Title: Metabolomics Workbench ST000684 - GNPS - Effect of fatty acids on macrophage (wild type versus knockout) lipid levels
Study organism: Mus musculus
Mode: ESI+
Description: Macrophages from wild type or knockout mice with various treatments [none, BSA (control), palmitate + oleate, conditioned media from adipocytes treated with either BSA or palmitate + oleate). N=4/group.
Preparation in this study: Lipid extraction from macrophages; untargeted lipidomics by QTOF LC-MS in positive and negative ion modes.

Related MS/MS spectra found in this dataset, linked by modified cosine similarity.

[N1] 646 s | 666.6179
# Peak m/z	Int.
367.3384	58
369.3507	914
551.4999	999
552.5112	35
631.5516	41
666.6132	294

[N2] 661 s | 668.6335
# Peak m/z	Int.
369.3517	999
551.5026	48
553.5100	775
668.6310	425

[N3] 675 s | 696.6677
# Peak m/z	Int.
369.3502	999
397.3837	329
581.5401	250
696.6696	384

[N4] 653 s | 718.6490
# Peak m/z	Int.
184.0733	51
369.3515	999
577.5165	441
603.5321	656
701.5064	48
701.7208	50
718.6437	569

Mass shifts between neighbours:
N1 to N2: +2.0156, +H2
N1 to N3: +30.0498, +C2H6
N2 to N4: +50.0156, +C4H2

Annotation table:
N1: cholesteryl ester; CE 18:2; C45H76O2; [M+NH4]+.
N2: [M+NH4]+ of CE 18:1, C45H78O2 (rule-based lipid annotation).
N3: CE 20:1, C47H82O2, [M+NH4]+; cholesteryl ester by its class-specific fragments. Double-bond position and branching are not determined.
N4: CE 22:4, C49H80O2, [M+NH4]+; cholesteryl ester by its class-specific fragments. The chain is known only by its carbons and double bonds.
